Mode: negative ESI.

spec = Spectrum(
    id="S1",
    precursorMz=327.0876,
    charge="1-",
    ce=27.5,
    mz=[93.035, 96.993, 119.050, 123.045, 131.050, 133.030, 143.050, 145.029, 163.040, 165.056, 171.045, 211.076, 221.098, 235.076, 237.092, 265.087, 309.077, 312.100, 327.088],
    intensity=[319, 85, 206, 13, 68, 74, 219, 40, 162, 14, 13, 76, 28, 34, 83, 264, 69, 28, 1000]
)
Ion formula C18H15O6-; adduct and structure open. Estimated probability 1.00.
Assigned peaks: m/z 93.035 C6H5O-; m/z 96.993 C4HO3-; m/z 119.050 C8H7O-; m/z 123.045 C7H7O2-; m/z 131.050 C9H7O-; m/z 133.030 C8H5O2-; m/z 143.050 C10H7O-; m/z 145.029 C9H5O2-; m/z 163.040 C9H7O3-; m/z 165.056 C9H9O3-; m/z 171.045 C11H7O2-; m/z 211.076 C14H11O2-; m/z 221.098 C16H13O-; m/z 235.076 C16H11O2- (loss of C2H4O4); m/z 237.092 C16H13O2- (loss of C2H2O4); m/z 265.087 C17H13O3- (loss of CH2O3); m/z 309.077 C18H13O5- (loss of H2O); m/z 327.088 C18H15O6- (precursor)

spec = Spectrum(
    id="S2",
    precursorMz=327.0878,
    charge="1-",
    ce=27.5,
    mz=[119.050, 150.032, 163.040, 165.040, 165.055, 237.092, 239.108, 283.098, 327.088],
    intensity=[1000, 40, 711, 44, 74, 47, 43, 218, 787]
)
Ion formula C18H15O6-; adduct and structure open. Estimated probability 1.00.
Assigned peaks: m/z 119.050 C8H7O-; m/z 163.040 C9H7O3-; m/z 165.055 C9H9O3-; m/z 237.092 C16H13O2- (loss of C2H2O4); m/z 239.108 C16H15O2- (loss of C2O4); m/z 283.098 C17H15O4- (loss of CO2); m/z 327.088 C18H15O6- (precursor)

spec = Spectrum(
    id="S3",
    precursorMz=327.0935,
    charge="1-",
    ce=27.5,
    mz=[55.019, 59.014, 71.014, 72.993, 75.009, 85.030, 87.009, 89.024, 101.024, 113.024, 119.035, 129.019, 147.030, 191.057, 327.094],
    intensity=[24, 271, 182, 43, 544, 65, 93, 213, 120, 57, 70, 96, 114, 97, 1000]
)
Ion formula C11H19O11-; adduct and structure open. Estimated probability 0.99.
Assigned peaks: m/z 55.019 C3H3O-; m/z 59.014 C2H3O2-; m/z 71.014 C3H3O2-; m/z 72.993 C2HO3-; m/z 75.009 C2H3O3-; m/z 85.030 C4H5O2-; m/z 87.009 C3H3O3-; m/z 89.024 C3H5O3-; m/z 101.024 C4H5O3-; m/z 113.024 C5H5O3-; m/z 119.035 C4H7O4-; m/z 129.019 C5H5O4-; m/z 147.030 C5H7O5-; m/z 191.057 C7H11O6-; m/z 327.094 C11H19O11- (precursor)

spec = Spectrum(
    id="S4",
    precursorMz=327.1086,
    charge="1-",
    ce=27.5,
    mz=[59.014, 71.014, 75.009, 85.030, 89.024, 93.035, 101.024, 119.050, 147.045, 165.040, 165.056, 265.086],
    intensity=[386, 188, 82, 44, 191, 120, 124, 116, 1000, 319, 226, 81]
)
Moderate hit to 1-(4-hydroxyphenyl)-3-[(2R,3R,4S,5S,6R)-3,4,5-trihydroxy-6-(hydroxymethyl)oxan-2-yl]oxypropan-1-one, O=C(CCOC1OC(CO)C(O)C(O)C1O)c1ccc(O)cc1; C15H20O8 as [M-H]-. The formula is firmer than the structure. (Lipids and lipid-like molecules > Fatty Acyls).
Assigned peaks: m/z 59.014 C2H3O2-; m/z 71.014 C3H3O2-; m/z 85.030 C4H5O2-; m/z 89.024 C3H5O3-; m/z 93.035 C6H5O-; m/z 101.024 C4H5O3-; m/z 119.050 C8H7O-; m/z 147.045 C9H7O2-

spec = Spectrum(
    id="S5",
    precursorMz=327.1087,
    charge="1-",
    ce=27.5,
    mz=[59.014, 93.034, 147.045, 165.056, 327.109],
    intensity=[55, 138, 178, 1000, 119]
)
Ion C15H19O8-, likely [M-H]- of C15H20O8; structure open. Estimated probability 0.98.
Assigned peaks: m/z 59.014 C2H3O2-; m/z 93.034 C6H5O-; m/z 147.045 C9H7O2-; m/z 165.056 C9H9O3-; m/z 327.109 C15H19O8- (precursor)

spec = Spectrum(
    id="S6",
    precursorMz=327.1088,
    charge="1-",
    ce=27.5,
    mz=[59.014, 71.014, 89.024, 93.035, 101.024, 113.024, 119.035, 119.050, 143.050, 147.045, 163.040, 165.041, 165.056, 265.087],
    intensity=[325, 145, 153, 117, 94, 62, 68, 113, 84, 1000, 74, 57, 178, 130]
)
Tentative: 1-(4-hydroxyphenyl)-3-[(2R,3R,4S,5S,6R)-3,4,5-trihydroxy-6-(hydroxymethyl)oxan-2-yl]oxypropan-1-one (C15H20O8, [M-H]-), O=C(CCOC1OC(CO)C(O)C(O)C1O)c1ccc(O)cc1, or a close isomer. Compound class: Fatty Acyls.
Assigned peaks: m/z 59.014 C2H3O2-; m/z 71.014 C3H3O2-; m/z 89.024 C3H5O3-; m/z 93.035 C6H5O-; m/z 101.024 C4H5O3-; m/z 113.024 C5H5O3-; m/z 119.035 C4H7O4-; m/z 119.050 C8H7O-; m/z 147.045 C9H7O2-

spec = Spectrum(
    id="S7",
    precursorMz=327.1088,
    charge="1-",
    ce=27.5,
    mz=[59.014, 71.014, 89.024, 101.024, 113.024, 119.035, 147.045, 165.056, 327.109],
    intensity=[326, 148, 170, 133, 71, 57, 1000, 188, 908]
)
Ion C15H19O8-, likely [M-H]- of C15H20O8; structure open. Estimated probability 1.00.
Assigned peaks: m/z 59.014 C2H3O2-; m/z 71.014 C3H3O2-; m/z 89.024 C3H5O3-; m/z 101.024 C4H5O3-; m/z 113.024 C5H5O3-; m/z 119.035 C4H7O4-; m/z 147.045 C9H7O2-; m/z 165.056 C9H9O3-; m/z 327.109 C15H19O8- (precursor)
Chance of each structure for C15H20O8 [M-H]-: 0.22 O=C(O)C(Cc1ccccc1)OC1OC(CO)C(O)C(O)C1O (in silico); 0.78 something else

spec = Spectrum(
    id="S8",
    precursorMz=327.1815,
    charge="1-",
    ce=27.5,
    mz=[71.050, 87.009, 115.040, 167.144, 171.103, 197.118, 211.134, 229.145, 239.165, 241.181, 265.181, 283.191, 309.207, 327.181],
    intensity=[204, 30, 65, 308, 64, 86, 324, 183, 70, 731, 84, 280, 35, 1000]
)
Ion formula probably C17H27O6-. Estimated probability 0.85.
Assigned peaks: m/z 71.050 C4H7O-; m/z 87.009 C3H3O3-; m/z 115.040 C5H7O3-; m/z 167.144 C11H19O-; m/z 171.103 C9H15O3-; m/z 197.118 C11H17O3-; m/z 211.134 C12H19O3-; m/z 229.145 C12H21O4- (loss of C5H6O2); m/z 239.165 C14H23O3- (loss of C3H4O3); m/z 241.181 C14H25O3- (loss of C3H2O3); m/z 265.181 C16H25O3- (loss of CH2O3); m/z 283.191 C16H27O4- (loss of CO2); m/z 327.181 C17H27O6- (precursor)

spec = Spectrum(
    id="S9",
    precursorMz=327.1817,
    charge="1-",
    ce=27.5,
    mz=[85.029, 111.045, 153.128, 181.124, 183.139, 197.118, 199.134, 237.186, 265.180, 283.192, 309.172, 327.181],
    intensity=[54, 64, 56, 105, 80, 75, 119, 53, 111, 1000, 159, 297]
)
Ion C17H27O6-, likely [M-H]- of C17H28O6; structure open. Estimated probability 0.96.
Assigned peaks: m/z 85.029 C4H5O2-; m/z 111.045 C6H7O2-; m/z 153.128 C10H17O-; m/z 181.124 C11H17O2-; m/z 183.139 C11H19O2-; m/z 197.118 C11H17O3-; m/z 199.134 C11H19O3-; m/z 237.186 C15H25O2- (loss of C2H2O4); m/z 265.180 C16H25O3- (loss of CH2O3); m/z 283.192 C16H27O4- (loss of CO2); m/z 327.181 C17H27O6- (precursor)

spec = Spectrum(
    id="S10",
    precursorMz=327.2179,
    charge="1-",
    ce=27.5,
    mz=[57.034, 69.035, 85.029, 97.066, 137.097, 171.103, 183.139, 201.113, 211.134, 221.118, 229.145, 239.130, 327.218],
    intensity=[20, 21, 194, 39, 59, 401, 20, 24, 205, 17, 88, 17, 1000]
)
Tentative: FA 18:2;O3 (C18H32O5, [M-H]-). Belongs to fatty acid.
Assigned peaks: m/z 85.029 C4H5O2-; m/z 97.066 C6H9O-; m/z 137.097 C9H13O-; m/z 171.103 C9H15O3-; m/z 183.139 C11H19O2-; m/z 211.134 C12H19O3-; m/z 229.145 C12H21O4- (loss of C6H10O); m/z 327.218 C18H31O5- (precursor)

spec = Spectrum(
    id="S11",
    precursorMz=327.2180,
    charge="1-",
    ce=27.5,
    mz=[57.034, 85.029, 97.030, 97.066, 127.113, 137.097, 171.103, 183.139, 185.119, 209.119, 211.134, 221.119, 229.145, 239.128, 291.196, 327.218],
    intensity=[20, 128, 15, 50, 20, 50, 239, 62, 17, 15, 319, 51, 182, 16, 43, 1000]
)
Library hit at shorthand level: FA 18:2;O3 | C18H32O5 | [M-H]-. (fatty acid).
Assigned peaks: m/z 85.029 C4H5O2-; m/z 97.066 C6H9O-; m/z 127.113 C8H15O-; m/z 137.097 C9H13O-; m/z 171.103 C9H15O3-; m/z 183.139 C11H19O2-; m/z 185.119 C10H17O3-; m/z 209.119 C12H17O3-; m/z 211.134 C12H19O3-; m/z 229.145 C12H21O4- (loss of C6H10O); m/z 239.128 C13H19O4- (loss of C5H12O); m/z 291.196 C18H27O3- (loss of 2 H2O); m/z 327.218 C18H31O5- (precursor)

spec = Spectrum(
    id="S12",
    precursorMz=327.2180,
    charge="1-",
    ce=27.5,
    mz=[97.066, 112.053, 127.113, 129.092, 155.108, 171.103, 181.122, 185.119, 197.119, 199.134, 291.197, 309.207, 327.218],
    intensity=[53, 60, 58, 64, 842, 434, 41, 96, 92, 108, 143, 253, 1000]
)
Ion formula C18H31O5-; adduct and structure open. Estimated probability 1.00.
Assigned peaks: m/z 97.066 C6H9O-; m/z 127.113 C8H15O-; m/z 129.092 C7H13O2-; m/z 155.108 C9H15O2-; m/z 171.103 C9H15O3-; m/z 185.119 C10H17O3-; m/z 197.119 C11H17O3-; m/z 199.134 C11H19O3-; m/z 291.197 C18H27O3- (loss of 2 H2O); m/z 309.207 C18H29O4- (loss of H2O); m/z 327.218 C18H31O5- (precursor)

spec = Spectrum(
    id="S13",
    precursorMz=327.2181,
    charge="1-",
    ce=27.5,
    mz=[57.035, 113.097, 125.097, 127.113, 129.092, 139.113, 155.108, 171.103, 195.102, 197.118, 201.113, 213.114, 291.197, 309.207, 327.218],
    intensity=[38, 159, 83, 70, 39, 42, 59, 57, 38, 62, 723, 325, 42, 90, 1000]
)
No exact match. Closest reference: FA 18:1;O2 ([M-H]- 313.2384), shifted by +13.9793 (+O -H2). So [M-H]- of C18H32O5. Treat the relationship as a lead only.
Assigned peaks: m/z 125.097 C8H13O-; m/z 127.113 C8H15O-; m/z 129.092 C7H13O2-; m/z 139.113 C9H15O-; m/z 155.108 C9H15O2-; m/z 171.103 C9H15O3-; m/z 197.118 C11H17O3-; m/z 201.113 C10H17O4-; m/z 291.197 C18H27O3- (loss of 2 H2O); m/z 309.207 C18H29O4- (loss of H2O); m/z 327.218 C18H31O5- (precursor)

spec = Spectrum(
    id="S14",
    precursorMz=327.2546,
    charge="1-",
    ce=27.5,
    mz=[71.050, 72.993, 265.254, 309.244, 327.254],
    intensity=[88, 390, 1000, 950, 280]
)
Ion C19H35O4-, likely [M-H]- of C19H36O4; structure open. Estimated probability 0.95.
Assigned peaks: m/z 71.050 C4H7O-; m/z 72.993 C2HO3-; m/z 265.254 C18H33O- (loss of CH2O3); m/z 309.244 C19H33O3- (loss of H2O); m/z 327.254 C19H35O4- (precursor)
Chance of each structure for C19H36O4 [M-H]-: 0.27 Nonadecandioic acid, O=C(O)CCCCCCCCCCCCCCCCCC(=O)O; 0.73 something else

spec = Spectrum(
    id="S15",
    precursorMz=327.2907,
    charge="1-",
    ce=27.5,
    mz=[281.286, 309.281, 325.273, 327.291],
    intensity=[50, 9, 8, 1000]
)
Ion formula C20H39O3-; adduct and structure open. Class: Fatty Acyls. Estimated probability 1.00.
Assigned peaks: m/z 281.286 C19H37O- (loss of CH2O2); m/z 309.281 C20H37O2- (loss of H2O); m/z 327.291 C20H39O3- (precursor)

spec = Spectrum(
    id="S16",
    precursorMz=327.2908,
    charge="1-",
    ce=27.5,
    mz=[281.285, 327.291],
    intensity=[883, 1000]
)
Ion formula C20H39O3-; adduct and structure open. Estimated probability 1.00.
Assigned peaks: m/z 281.285 C19H37O- (loss of CH2O2); m/z 327.291 C20H39O3- (precursor)

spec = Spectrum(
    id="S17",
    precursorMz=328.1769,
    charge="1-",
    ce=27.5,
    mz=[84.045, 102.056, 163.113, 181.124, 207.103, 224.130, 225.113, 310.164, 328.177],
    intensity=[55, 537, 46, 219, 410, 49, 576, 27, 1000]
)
Ion formula C16H26NO6-; adduct and structure open. Estimated probability 1.00.
Assigned peaks: m/z 84.045 C4H6NO-; m/z 102.056 C4H8NO2-; m/z 163.113 C11H15O-; m/z 181.124 C11H17O2-; m/z 207.103 C12H15O3-; m/z 224.130 C12H18NO3-; m/z 225.113 C12H17O4-; m/z 328.177 C16H26NO6- (precursor)

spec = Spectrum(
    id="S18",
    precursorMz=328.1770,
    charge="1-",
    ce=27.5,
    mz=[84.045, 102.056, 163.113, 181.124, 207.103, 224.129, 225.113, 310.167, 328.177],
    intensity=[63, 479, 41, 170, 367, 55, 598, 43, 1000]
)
Ion formula C16H26NO6-; adduct and structure open. Class: Carboxylic acids and derivatives. Estimated probability 1.00.
Assigned peaks: m/z 84.045 C4H6NO-; m/z 102.056 C4H8NO2-; m/z 163.113 C11H15O-; m/z 181.124 C11H17O2-; m/z 207.103 C12H15O3-; m/z 224.129 C12H18NO3-; m/z 225.113 C12H17O4-; m/z 310.167 C16H24NO5- (loss of H2O); m/z 328.177 C16H26NO6- (precursor)

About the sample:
Study organism: Coptis chinensis
MS platform: Q Exactive
Project: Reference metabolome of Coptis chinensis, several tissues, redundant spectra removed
